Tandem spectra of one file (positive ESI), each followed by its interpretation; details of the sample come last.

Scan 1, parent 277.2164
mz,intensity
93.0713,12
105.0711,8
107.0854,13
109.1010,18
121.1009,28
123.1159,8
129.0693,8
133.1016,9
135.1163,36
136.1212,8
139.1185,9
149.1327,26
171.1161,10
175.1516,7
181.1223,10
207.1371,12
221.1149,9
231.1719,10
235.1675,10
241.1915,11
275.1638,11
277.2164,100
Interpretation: Ion formula C18H29O2+; adduct and structure open. Observed at 5.5 min.
Peak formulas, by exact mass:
- 93.0713 C7H9+ (C11H20O2 lost)
- 105.0711 C8H9+ (C10H20O2 lost)
- 107.0854 C8H11+ (C10H18O2 lost)
- 109.1010 C8H13+ (C10H16O2 lost)
- 121.1009 C9H13+ (C9H16O2 lost)
- 123.1159 C9H15+ (C9H14O2 lost)
- 129.0693 C10H9+ (C8H20O2 lost)
- 133.1016 C10H13+ (C8H16O2 lost)
- 135.1163 C10H15+ (C8H14O2 lost)
- 149.1327 C11H17+ (C7H12O2 lost)
- 181.1223 C11H17O2+ (C7H12 lost)
- 207.1371 C13H19O2+ (C5H10 lost)
- 231.1719 C16H23O+ (C2H6O lost)
- 235.1675 C15H23O2+ (C3H6 lost)
- 277.2164 C18H29O2+ precursor

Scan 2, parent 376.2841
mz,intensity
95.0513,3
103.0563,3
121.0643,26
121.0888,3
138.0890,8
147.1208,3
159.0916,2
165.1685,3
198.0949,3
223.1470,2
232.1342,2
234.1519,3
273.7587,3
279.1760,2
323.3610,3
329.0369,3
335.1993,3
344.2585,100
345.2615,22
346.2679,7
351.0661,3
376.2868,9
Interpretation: C23H38NO3+; most likely C23H37NO3 as [M+H]+. No structure assigned. Observed at 5.9 min.
Candidates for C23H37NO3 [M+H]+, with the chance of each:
- CCCCCCCC(CC=CCCC(=O)NCCc1ccc(O)cc1)OC (in silico) (0.11)
- N-[2-(4-hydroxyphenyl)ethyl]-14-methoxytetradec-9-enamide, COCCCCC=CCCCCCCCC(=O)NCCc1ccc(O)cc1 (0.04)
- none of these (0.85)
Peak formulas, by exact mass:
- 121.0643 C8H9O+
- 344.2585 C22H34NO2+ (CH4O lost)
- 376.2868 C23H38NO3+ precursor

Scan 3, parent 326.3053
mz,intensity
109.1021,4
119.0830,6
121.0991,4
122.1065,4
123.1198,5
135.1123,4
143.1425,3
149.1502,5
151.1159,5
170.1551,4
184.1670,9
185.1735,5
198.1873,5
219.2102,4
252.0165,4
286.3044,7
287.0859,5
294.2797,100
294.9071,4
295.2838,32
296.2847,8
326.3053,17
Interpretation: C20H40NO2+; most likely C20H39NO2 as [M+H]+. No structure assigned. Observed at 7.4 min.
Peak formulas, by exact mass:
- 109.1021 C8H13+
- 198.1873 C12H24NO+ (C8H16O lost)
- 294.2797 C19H36NO+ (CH4O lost)
- 326.3053 C20H40NO2+ precursor

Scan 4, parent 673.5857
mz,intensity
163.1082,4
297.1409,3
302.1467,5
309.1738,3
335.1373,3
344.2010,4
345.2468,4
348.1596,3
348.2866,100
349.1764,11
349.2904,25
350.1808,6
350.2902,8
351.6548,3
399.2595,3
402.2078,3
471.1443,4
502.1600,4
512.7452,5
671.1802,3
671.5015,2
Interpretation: Ion formula C40H78N2NaO4+; adduct and structure open. Observed at 7.4 min.

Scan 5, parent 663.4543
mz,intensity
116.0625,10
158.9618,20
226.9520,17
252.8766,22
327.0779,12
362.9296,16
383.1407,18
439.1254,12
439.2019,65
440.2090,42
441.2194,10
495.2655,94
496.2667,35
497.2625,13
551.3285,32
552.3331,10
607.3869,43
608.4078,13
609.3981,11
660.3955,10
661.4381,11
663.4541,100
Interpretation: Ion formula C42H64O4P+; adduct and structure open. Observed at 12.1 min.
Candidates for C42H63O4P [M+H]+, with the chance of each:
- Tris(2,4-di-tert-butylphenyl)phosphate, CC(C)(C)c1ccc(OP(=O)(Oc2ccc(C(C)(C)C)cc2C(C)(C)C)Oc2ccc(C(C)(C)C)cc2C(C)(C)C)c(C(C)(C)C)c1 (0.18)
- tris(2,6-ditert-butylphenyl) phosphate, CC(C)(C)c1cccc(C(C)(C)C)c1OP(=O)(Oc1c(C(C)(C)C)cccc1C(C)(C)C)Oc1c(C(C)(C)C)cccc1C(C)(C)C (0.05)
- none of these (0.77)
Peak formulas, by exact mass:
- 383.1407 C22H24O4P+
- 439.2019 C26H32O4P+
- 441.2194 C26H34O4P+
- 495.2655 C30H40O4P+ (C12H24 lost)
- 551.3285 C34H48O4P+ (C8H16 lost)
- 607.3869 C38H56O4P+ (C4H8 lost)
- 663.4541 C42H64O4P+ precursor

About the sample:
Sample origin: Cyanobacteria
Acquired on: maXis
Preparation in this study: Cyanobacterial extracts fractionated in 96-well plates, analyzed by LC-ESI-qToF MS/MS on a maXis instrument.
Run details: method: LC-ESI-qToF MS/MS, maXis
Dataset: Cyanobacteria
